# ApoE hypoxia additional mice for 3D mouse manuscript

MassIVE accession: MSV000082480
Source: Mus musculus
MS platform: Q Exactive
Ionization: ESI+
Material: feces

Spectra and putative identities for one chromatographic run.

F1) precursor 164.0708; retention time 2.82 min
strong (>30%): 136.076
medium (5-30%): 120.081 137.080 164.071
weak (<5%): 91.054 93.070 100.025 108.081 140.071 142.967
The ion is C9H10NO2+. (p = 1.00).
Annotated peaks: 120.081 C8H10N+ (loss of CO2) | 136.076 C8H10NO+ (loss of CO) | 164.071 C9H10NO2+ precursor

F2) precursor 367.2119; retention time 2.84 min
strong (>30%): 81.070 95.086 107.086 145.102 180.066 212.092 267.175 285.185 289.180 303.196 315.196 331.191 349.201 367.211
The ion is C20H31O6+. (p = 1.00).
Annotated peaks: 81.070 C6H9+ | 95.086 C7H11+ | 107.086 C8H11+ | 145.102 C11H13+ | 267.175 C19H23O+ | 285.185 C19H25O2+ (loss of CH6O4) | 289.180 C18H25O3+ (loss of C2H6O3) | 303.196 C19H27O3+ (loss of CH2O2 + H2O) | 331.191 C20H27O4+ (loss of 2 H2O) | 349.201 C20H29O5+ (loss of H2O) | 367.211 C20H31O6+ precursor

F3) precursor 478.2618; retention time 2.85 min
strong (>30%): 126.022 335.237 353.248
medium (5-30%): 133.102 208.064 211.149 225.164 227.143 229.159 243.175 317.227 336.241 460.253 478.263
The ion is C26H40NO5S+. Possibly formed in the source. (p = 1.00).
Annotated peaks: 126.022 C2H8NO3S+ | 133.102 C10H13+ | 208.064 C7H14NO4S+ | 211.149 C16H19+ | 225.164 C17H21+ | 227.143 C16H19O+ | 229.159 C16H21O+ | 243.175 C17H23O+ | 317.227 C24H29+ | 335.237 C24H31O+ | 353.248 C24H33O2+ | 460.253 C26H38NO4S+ (loss of H2O) | 478.263 C26H40NO5S+ precursor

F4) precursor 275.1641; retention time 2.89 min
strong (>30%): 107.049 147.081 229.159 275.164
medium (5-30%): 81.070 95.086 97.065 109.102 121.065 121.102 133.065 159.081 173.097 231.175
The ion is C17H23O3+. (p = 1.00).
Annotated peaks: 81.070 C6H9+ | 95.086 C7H11+ | 97.065 C6H9O+ | 107.049 C7H7O+ | 109.102 C8H13+ | 121.065 C8H9O+ | 121.102 C9H13+ | 133.065 C9H9O+ | 147.081 C10H11O+ | 159.081 C11H11O+ | 173.097 C12H13O+ | 229.159 C16H21O+ (loss of CH2O2) | 231.175 C16H23O+ (loss of CO2) | 275.164 C17H23O3+ precursor

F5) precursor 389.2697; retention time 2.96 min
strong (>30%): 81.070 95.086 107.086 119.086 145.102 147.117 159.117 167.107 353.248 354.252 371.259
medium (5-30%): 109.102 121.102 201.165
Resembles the [M+H-H2O]+ spectrum of cholic acid (CC(CCC(=O)O)C1CCC2C3C(O)CC4CC(O)CCC4(C)C3CC(O)C12C, m/z 391.2843); the precursor differs by -H2. That gives C24H37O4+. The formula is firmer than the structure.
Annotated peaks: 81.070 C6H9+ | 95.086 C7H11+ | 107.086 C8H11+ | 109.102 C8H13+ | 119.086 C9H11+ | 121.102 C9H13+ | 145.102 C11H13+ | 147.117 C11H15+ | 159.117 C12H15+ | 201.165 C15H21+ | 353.248 C24H33O2+ (loss of 2 H2O) | 371.259 C24H35O3+ (loss of H2O)

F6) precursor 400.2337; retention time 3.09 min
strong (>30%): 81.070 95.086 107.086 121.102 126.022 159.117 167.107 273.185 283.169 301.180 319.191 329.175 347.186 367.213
C20H34NO7+; most likely C20H30O7 as [M+NH4]+. No structure assigned. (p = 0.96).
Annotated peaks: 81.070 C6H9+ | 95.086 C7H11+ | 107.086 C8H11+ | 121.102 C9H13+ | 159.117 C12H15+ | 167.107 C10H15O2+ | 273.185 C18H25O2+ | 283.169 C19H23O2+ | 301.180 C19H25O3+ (loss of CH9NO4) | 319.191 C19H27O4+ (loss of CH7NO3) | 329.175 C20H25O4+ (loss of H9NO3) | 347.186 C20H27O5+ (loss of 2 H2O + NH3)

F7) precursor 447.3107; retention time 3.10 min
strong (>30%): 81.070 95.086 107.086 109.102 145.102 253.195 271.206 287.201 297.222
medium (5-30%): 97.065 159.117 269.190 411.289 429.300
Level 4: C27H43O5+.
Annotated peaks: 81.070 C6H9+ | 95.086 C7H11+ | 97.065 C6H9O+ | 107.086 C8H11+ | 109.102 C8H13+ | 145.102 C11H13+ | 159.117 C12H15+ | 253.195 C19H25+ | 269.190 C19H25O+ | 271.206 C19H27O+ | 287.201 C19H27O2+ | 297.222 C21H29O+ | 411.289 C27H39O3+ (loss of 2 H2O) | 429.300 C27H41O4+ (loss of H2O)

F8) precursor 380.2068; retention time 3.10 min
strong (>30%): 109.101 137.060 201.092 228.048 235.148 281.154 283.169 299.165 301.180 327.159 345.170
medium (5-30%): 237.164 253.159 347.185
C20H30NO6+; most likely C20H26O6 as [M+NH4]+. No structure assigned. (p = 0.97).
Chance of each structure for C20H26O6 [M+NH4]+: Xerophilusin N, C=C1C(=O)C23C(O)C1CCC2C12CCCC(C)(C)C1C(O)C3(O)OC2=O, p=8% | Macrocalin B, C=C1C(=O)C23C4OC5OC2(O)C(O)C2C(C)(C)CCCC52C3C(O)CC14, p=8% | none of these, p=84%
Annotated peaks: 109.101 C8H13+ | 137.060 C8H9O2+ | 201.092 C13H13O2+ | 235.148 C18H19+ | 237.164 C18H21+ | 253.159 C18H21O+ | 281.154 C19H21O2+ (loss of CH9NO4) | 283.169 C19H23O2+ (loss of CH7NO4) | 299.165 C19H23O3+ (loss of CH7NO3) | 301.180 C19H25O3+ (loss of CH5NO3) | 327.159 C20H23O4+ (loss of 2 H2O + NH3) | 345.170 C20H25O5+ (loss of H2O + NH3)

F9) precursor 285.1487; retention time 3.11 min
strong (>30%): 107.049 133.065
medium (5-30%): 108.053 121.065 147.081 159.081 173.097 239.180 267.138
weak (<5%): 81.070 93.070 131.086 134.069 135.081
Level 2: Enterodiol | C18H22O4 | [M+H-H2O]+ | OCC(Cc1cccc(O)c1)C(CO)Cc1cccc(O)c1.
Annotated peaks: 107.049 C7H7O+ (piece *Cc1cccc(O)c1) | 121.065 C8H9O+ | 131.086 C10H11+ | 133.065 C9H9O+ | 135.081 C9H11O+ | 147.081 C10H11O+ | 159.081 C11H11O+ | 173.097 C12H13O+ | 267.138 C18H19O2+ (loss of H2O)

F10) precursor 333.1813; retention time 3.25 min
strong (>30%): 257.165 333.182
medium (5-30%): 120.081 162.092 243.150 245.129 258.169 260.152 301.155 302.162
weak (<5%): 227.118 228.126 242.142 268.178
C18H25N2O4+; most likely C18H24N2O4 as [M+H]+. No structure assigned. (p = 0.96).
Annotated peaks: 120.081 C8H10N+ | 162.092 C10H12NO+ | 243.150 C15H19N2O+ (loss of C3H6O3) | 245.129 C14H17N2O2+ (loss of C4H8O2) | 257.165 C16H21N2O+ (loss of C2H4O3) | 301.155 C17H21N2O3+ (loss of CH4O) | 333.182 C18H25N2O4+ precursor

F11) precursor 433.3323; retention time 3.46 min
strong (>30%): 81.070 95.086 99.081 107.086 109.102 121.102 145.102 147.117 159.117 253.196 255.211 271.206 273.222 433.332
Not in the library, but it fragments like 24-oxocholesterol (LMST01010133) (CC(C)C(=O)CCC(C)C1CCC2C3CC=C4CC(O)CCC4(C)C3CCC12C) offset by +31.9898 = +O2. Likely C27H44O4, observed as [M+H]+. Treat the relationship as a lead only.
Annotated peaks: 81.070 C6H9+ | 95.086 C7H11+ | 107.086 C8H11+ | 109.102 C8H13+ | 121.102 C9H13+ | 145.102 C11H13+ | 147.117 C11H15+ | 159.117 C12H15+ | 255.211 C19H27+ | 271.206 C19H27O+ | 273.222 C19H29O+ | 433.332 C27H45O4+ precursor

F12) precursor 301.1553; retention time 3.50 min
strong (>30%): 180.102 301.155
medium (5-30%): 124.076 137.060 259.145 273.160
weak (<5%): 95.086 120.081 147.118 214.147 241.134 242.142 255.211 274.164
The ion is C17H21N2O3+. Possibly formed in the source. (p = 0.98).
Annotated peaks: 120.081 C8H10N+ | 124.076 C7H10NO+ | 137.060 C8H9O2+ | 147.118 C11H15+ | 180.102 C10H14NO2+ | 241.134 C15H17N2O+ (loss of C2H4O2) | 259.145 C15H19N2O2+ (loss of C2H2O) | 273.160 C16H21N2O2+ (loss of CO) | 301.155 C17H21N2O3+ precursor

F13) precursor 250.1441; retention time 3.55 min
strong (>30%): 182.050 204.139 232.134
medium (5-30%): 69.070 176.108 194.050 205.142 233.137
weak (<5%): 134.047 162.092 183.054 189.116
The ion is C14H20NO3+. (p = 1.00).
Annotated peaks: 69.070 C5H9+ | 176.108 C11H14NO+ (loss of C3H6O2) | 204.139 C13H18NO+ (loss of CH2O2) | 232.134 C14H18NO2+ (loss of H2O)

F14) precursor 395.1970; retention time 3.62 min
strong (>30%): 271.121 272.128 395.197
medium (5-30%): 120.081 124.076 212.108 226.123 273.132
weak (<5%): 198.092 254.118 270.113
Ion formula probably C23H27N2O4+. (p = 0.81).
Annotated peaks: 120.081 C8H10N+ | 124.076 C7H10NO+ | 198.092 C13H12NO+ | 212.108 C14H14NO+ | 226.123 C15H16NO+ | 270.113 C16H16NO3+ | 271.121 C16H17NO3+• | 272.128 C16H18NO3+ | 395.197 C23H27N2O4+ precursor

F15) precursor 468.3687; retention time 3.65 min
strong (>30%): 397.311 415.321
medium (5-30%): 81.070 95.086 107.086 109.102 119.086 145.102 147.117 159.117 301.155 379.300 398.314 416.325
C27H50NO5+; most likely C27H46O5 as [M+NH4]+. No structure assigned. (p = 0.94).
Annotated peaks: 81.070 C6H9+ | 95.086 C7H11+ | 107.086 C8H11+ | 109.102 C8H13+ | 119.086 C9H11+ | 145.102 C11H13+ | 147.117 C11H15+ | 159.117 C12H15+ | 379.300 C27H39O+ (loss of H11NO4) | 397.311 C27H41O2+ (loss of H9NO3) | 415.321 C27H43O3+ (loss of 2 H2O + NH3)

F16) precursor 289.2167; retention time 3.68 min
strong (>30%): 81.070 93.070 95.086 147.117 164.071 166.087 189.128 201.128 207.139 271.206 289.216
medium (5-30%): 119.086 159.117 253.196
The ion is best explained as C19H29O2+.
Annotated peaks: 81.070 C6H9+ | 93.070 C7H9+ | 95.086 C7H11+ | 119.086 C9H11+ | 147.117 C11H15+ | 159.117 C12H15+ | 189.128 C13H17O+ | 201.128 C14H17O+ (loss of C5H12O) | 207.139 C13H19O2+ (loss of C6H10) | 253.196 C19H25+ (loss of 2 H2O) | 271.206 C19H27O+ (loss of H2O) | 289.216 C19H29O2+ precursor

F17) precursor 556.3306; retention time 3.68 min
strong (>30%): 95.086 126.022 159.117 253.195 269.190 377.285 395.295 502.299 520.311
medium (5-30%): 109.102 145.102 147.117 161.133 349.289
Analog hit: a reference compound | CC(CCC(=O)NCCS(=O)(=O)O)C1CCC2C3CCC4CC(=O)CCC4(C)C3CC(O)C12C | [M+H]+ | delta +58.0419 | +C3H6O. Ion C29H50NO7S+, neutral C29H49NO7S. Treat the relationship as a lead only.
Annotated peaks: 95.086 C7H11+ | 109.102 C8H13+ | 126.022 C2H8NO3S+ | 145.102 C11H13+ | 147.117 C11H15+ | 159.117 C12H15+ | 161.133 C12H17+ | 269.190 C19H25O+ | 377.285 C27H37O+ | 395.295 C27H39O2+

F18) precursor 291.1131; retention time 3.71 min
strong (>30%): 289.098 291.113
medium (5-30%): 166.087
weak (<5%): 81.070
Ion C18H15N2O2+; neutral C18H14N2O2, RDBE 13; structure open.

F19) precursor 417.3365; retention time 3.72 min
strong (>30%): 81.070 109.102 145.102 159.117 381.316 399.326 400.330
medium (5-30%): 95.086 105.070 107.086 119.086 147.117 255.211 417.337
The ion is C27H45O3+. (p = 1.00).
Annotated peaks: 81.070 C6H9+ | 95.086 C7H11+ | 105.070 C8H9+ | 107.086 C8H11+ | 109.102 C8H13+ | 119.086 C9H11+ | 145.102 C11H13+ | 147.117 C11H15+ | 159.117 C12H15+ | 255.211 C19H27+ | 381.316 C27H41O+ (loss of 2 H2O) | 399.326 C27H43O2+ (loss of H2O) | 417.337 C27H45O3+ precursor

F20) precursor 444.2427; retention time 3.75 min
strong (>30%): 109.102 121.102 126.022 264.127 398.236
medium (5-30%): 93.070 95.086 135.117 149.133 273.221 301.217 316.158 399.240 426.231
C22H38NO6S+; most likely C22H37NO6S as [M+H]+. No structure assigned. (p = 0.86).
Annotated peaks: 93.070 C7H9+ | 95.086 C7H11+ | 109.102 C8H13+ | 121.102 C9H13+ | 126.022 C2H8NO3S+ | 135.117 C10H15+ | 149.133 C11H17+ | 264.127 C11H22NO4S+ | 273.221 C19H29O+ | 301.217 C20H29O2+ | 316.158 C15H26NO4S+ | 398.236 C21H36NO4S+ (loss of CH2O2) | 426.231 C22H36NO5S+ (loss of H2O)

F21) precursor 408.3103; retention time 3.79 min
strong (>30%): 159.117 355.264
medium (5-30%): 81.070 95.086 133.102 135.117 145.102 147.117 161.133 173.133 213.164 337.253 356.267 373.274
The ion is C24H42NO4+. (p = 1.00).
Chance of each structure for C24H38O4 [M+NH4]+: Apocholic acid, CC(CCC(=O)O)C1CCC2=C3CCC4CC(O)CCC4(C)C3CC(O)C21C, p=37% | 7alpha-hydroxy-3-oxo-5beta-cholan-24-oate, CC(CCC(=O)O)C1CCC2C3C(O)CC4CC(=O)CCC4(C)C3CCC12C, p=7% | none of these, p=56%
Annotated peaks: 81.070 C6H9+ | 95.086 C7H11+ | 133.102 C10H13+ | 135.117 C10H15+ | 145.102 C11H13+ | 147.117 C11H15+ | 159.117 C12H15+ | 161.133 C12H17+ | 173.133 C13H17+ | 213.164 C16H21+ | 337.253 C24H33O+ (loss of H9NO3) | 355.264 C24H35O2+ (loss of 2 H2O + NH3) | 373.274 C24H37O3+ (loss of H2O + NH3)

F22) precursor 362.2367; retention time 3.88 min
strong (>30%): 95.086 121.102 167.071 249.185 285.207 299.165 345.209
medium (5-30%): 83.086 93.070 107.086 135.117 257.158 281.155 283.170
Ion formula probably C18H36NO4S+. (p = 0.78).
Annotated peaks: 83.086 C6H11+ | 93.070 C7H9+ | 95.086 C7H11+ | 107.086 C8H11+ | 121.102 C9H13+ | 135.117 C10H15+ | 167.071 C9H11O3+ | 249.185 C16H25O2+ | 257.158 C14H25O2S+ | 285.207 C16H29O4+ (loss of C2H7NS) | 345.209 C18H33O4S+ (loss of NH3)

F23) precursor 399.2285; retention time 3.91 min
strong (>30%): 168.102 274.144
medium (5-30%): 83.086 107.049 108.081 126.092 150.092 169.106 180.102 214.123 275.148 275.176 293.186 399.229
C23H31N2O4+; most likely C23H30N2O4 as [M+H]+. No structure assigned. (p = 0.83).
Annotated peaks: 83.086 C6H11+ | 107.049 C7H7O+ | 108.081 C7H10N+ | 126.092 C7H12NO+ | 150.092 C9H12NO+ | 168.102 C9H14NO2+ | 180.102 C10H14NO2+ | 214.123 C14H16NO+ | 274.144 C16H20NO3+ | 275.176 C16H23N2O2+ | 293.186 C16H25N2O3+ | 399.229 C23H31N2O4+ precursor

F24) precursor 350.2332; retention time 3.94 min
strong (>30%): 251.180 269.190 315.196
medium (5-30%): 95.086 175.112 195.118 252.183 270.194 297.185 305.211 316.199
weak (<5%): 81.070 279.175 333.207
The ion is C20H32NO4+. (p = 1.00).
Annotated peaks: 81.070 C6H9+ | 95.086 C7H11+ | 175.112 C12H15O+ | 251.180 C19H23+ (loss of CH9NO4) | 269.190 C19H25O+ (loss of CH7NO3) | 279.175 C20H23O+ (loss of H9NO3) | 297.185 C20H25O2+ (loss of 2 H2O + NH3) | 305.211 C19H29O3+ (loss of CH3NO) | 315.196 C20H27O3+ (loss of H2O + NH3) | 333.207 C20H29O4+ (loss of NH3)

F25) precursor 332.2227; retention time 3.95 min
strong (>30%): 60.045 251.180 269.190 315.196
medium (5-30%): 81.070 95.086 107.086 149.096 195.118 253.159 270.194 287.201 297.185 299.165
The ion is C20H30NO3+. (p = 1.00).
Annotated peaks: 81.070 C6H9+ | 95.086 C7H11+ | 107.086 C8H11+ | 149.096 C10H13O+ | 251.180 C19H23+ (loss of CH7NO3) | 253.159 C18H21O+ (loss of C2H9NO2) | 269.190 C19H25O+ (loss of CH5NO2) | 287.201 C19H27O2+ (loss of CH3NO) | 297.185 C20H25O2+ (loss of H2O + NH3) | 315.196 C20H27O3+ (loss of NH3)

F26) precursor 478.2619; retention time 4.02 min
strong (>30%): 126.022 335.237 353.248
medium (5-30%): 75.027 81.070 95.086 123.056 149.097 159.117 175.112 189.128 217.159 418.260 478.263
Ion formula probably C26H40NO5S+. (p = 0.76).
Annotated peaks: 75.027 C3H7S+ | 81.070 C6H9+ | 95.086 C7H11+ | 126.022 C2H8NO3S+ | 149.097 C10H13O+ | 159.117 C12H15+ | 175.112 C12H15O+ | 189.128 C13H17O+ | 217.159 C15H21O+ | 335.237 C24H31O+ | 353.248 C24H33O2+ | 418.260 C24H36NO5+ (loss of C2H4S) | 478.263 C26H40NO5S+ precursor

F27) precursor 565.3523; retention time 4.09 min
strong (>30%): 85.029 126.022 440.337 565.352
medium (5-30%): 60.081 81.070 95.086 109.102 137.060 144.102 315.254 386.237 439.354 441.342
C27H53N2O8S+; most likely C27H52N2O8S as [M+H]+. No structure assigned. Likely class: Fatty Acyls. (p = 0.94).
Chance of each structure for C27H52N2O8S [M+H]+: C[N+](C)(C)CC(CC(=O)[O-])OC(=O)CCCCCCCCCCCCCCCCC(=O)NCCS(=O)(=O)O (in silico), p=22% | none of these, p=78%
Annotated peaks: 60.081 C3H10N+ | 81.070 C6H9+ | 85.029 C4H5O2+ | 95.086 C7H11+ | 109.102 C8H13+ | 126.022 C2H8NO3S+ | 137.060 C8H9O2+ | 144.102 C7H14NO2+ | 315.254 C18H35O4+ | 386.237 C20H36NO4S+ | 439.354 C25H47N2O4+ | 440.337 C25H46NO5+ | 565.352 C27H53N2O8S+ precursor

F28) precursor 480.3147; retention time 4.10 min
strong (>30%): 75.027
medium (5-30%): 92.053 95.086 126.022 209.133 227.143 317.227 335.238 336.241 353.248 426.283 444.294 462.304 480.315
Level 3: related to the [M+H]+ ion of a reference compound, CSCCNC1CCC2(C)C(C1)CC(O)C1C2CC(O)C2(C)C(C(C)CCC(=O)O)CCC12, with -H2 (-2.0157 Da). Likely C27H45NO4S, observed as [M+H]+. The link is tentative.
Annotated peaks: 75.027 C3H7S+ | 92.053 C3H10NS+ | 95.086 C7H11+ | 209.133 C16H17+ | 227.143 C16H19O+ | 317.227 C24H29+ | 335.238 C24H31O+ | 353.248 C24H33O2+ | 444.294 C27H42NO2S+ (loss of 2 H2O) | 462.304 C27H44NO3S+ (loss of H2O) | 480.315 C27H46NO4S+ precursor

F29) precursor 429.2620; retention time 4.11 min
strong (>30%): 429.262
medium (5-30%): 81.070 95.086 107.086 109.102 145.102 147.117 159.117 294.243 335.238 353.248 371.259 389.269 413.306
C24H38NaO5+; most likely C24H38O5 as [M+Na]+. No structure assigned. (p = 0.95).
Chance of each structure for C24H38O5 [M+Na]+: 3alpha,6beta,7beta-Trihydroxy-5beta-chol-22-en-24-oic Acid, CC(C=CC(=O)O)C1CCC2C3C(O)C(O)C4CC(O)CCC4(C)C3CCC12C, p=9% | 7-Ketodeoxycholic acid, CC(CCC(=O)O)C1CCC2C3C(=O)CC4CC(O)CCC4(C)C3CC(O)C12C, p=9% | none of these, p=82%
Annotated peaks: 81.070 C6H9+ | 95.086 C7H11+ | 107.086 C8H11+ | 109.102 C8H13+ | 145.102 C11H13+ | 147.117 C11H15+ | 159.117 C12H15+ | 335.238 C24H31O+ (loss of H7NaO4) | 353.248 C24H33O2+ (loss of H5NaO3) | 371.259 C24H35O3+ (loss of H3NaO2) | 389.269 C24H37O4+ (loss of HNaO) | 429.262 C24H38NaO5+ precursor

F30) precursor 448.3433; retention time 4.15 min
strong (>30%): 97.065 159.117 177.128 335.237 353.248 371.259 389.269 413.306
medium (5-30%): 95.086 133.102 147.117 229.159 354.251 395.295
Ion formula probably C27H46NO4+. (p = 0.69).
Annotated peaks: 95.086 C7H11+ | 97.065 C6H9O+ | 133.102 C10H13+ | 147.117 C11H15+ | 159.117 C12H15+ | 177.128 C12H17O+ | 229.159 C16H21O+ | 335.237 C24H31O+ | 353.248 C24H33O2+ (loss of C3H13NO2) | 371.259 C24H35O3+ (loss of C3H11NO) | 389.269 C24H37O4+ (loss of C3H9N) | 395.295 C27H39O2+ (loss of 2 H2O + NH3) | 413.306 C27H41O3+ (loss of H2O + NH3)

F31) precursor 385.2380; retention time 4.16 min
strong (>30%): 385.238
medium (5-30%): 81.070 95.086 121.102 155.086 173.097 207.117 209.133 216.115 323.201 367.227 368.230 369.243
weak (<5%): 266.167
The ion is C24H33O4+. (p = 0.97).
Annotated peaks: 81.070 C6H9+ | 95.086 C7H11+ | 121.102 C9H13+ | 155.086 C12H11+ | 173.097 C12H13O+ | 207.117 C16H15+ | 209.133 C16H17+ | 216.115 C14H16O2+• | 266.167 C19H22O+• | 323.201 C22H27O2+ (loss of C2H6O2) | 367.227 C24H31O3+ (loss of H2O) | 385.238 C24H33O4+ precursor

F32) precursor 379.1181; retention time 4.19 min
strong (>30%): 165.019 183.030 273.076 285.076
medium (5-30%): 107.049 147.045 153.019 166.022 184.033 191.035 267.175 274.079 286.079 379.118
C22H19O6+; most likely C22H18O6 as [M+H]+. No structure assigned. (p = 0.99).
Chance of each structure for C22H18O6 [M+H]+: Phelligrin A, O=C1CC(c2ccc(O)cc2)Oc2cc(O)c(Cc3ccccc3O)c(O)c21, p=13% | O=C1CC(c2ccc(O)cc2)Oc2c(Cc3ccccc3O)c(O)cc(O)c21 (in silico), p=4% | none of these, p=83%
Annotated peaks: 107.049 C7H7O+ | 147.045 C9H7O2+ | 153.019 C7H5O4+ | 165.019 C8H5O4+ | 183.030 C8H7O5+ | 191.035 C10H7O4+ | 273.076 C15H13O5+ | 285.076 C16H13O5+ (loss of C6H6O) | 379.118 C22H19O6+ precursor

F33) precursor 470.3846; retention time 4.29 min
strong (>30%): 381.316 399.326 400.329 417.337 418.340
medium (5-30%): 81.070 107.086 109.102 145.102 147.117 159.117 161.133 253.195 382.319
C27H52NO5+; most likely C27H48O5 as [M+NH4]+. No structure assigned. (p = 0.98).
Chance of each structure for C27H48O5 [M+NH4]+: 5beta-Bufol, CC(CCCC(C)(O)CO)C1CCC2C3C(O)CC4CC(O)CCC4(C)C3CC(O)C12C, p=14% | 5b-Cholestane-3a,7a,12a,24,25-pentol, CC(CCC(O)C(C)(C)O)C1CCC2C3C(O)CC4CC(O)CCC4(C)C3CC(O)C12C, p=8% | 5b-Cholestane-3a,7a,12a,23R,25-pentol, CC(CC(O)CC(C)(C)O)C1CCC2C3C(O)CC4CC(O)CCC4(C)C3CC(O)C12C, p=5% | 5beta-cholestane-3alpha,7alpha,12alpha,24,26-pentol, CC(CO)C(O)CCC(C)C1CCC2C3C(O)CC4CC(O)CCC4(C)C3CC(O)C12C, p=4% | none of these, p=69%
Annotated peaks: 81.070 C6H9+ | 107.086 C8H11+ | 109.102 C8H13+ | 145.102 C11H13+ | 147.117 C11H15+ | 159.117 C12H15+ | 161.133 C12H17+ | 253.195 C19H25+ | 381.316 C27H41O+ (loss of H11NO4) | 399.326 C27H43O2+ (loss of H9NO3) | 417.337 C27H45O3+ (loss of 2 H2O + NH3)
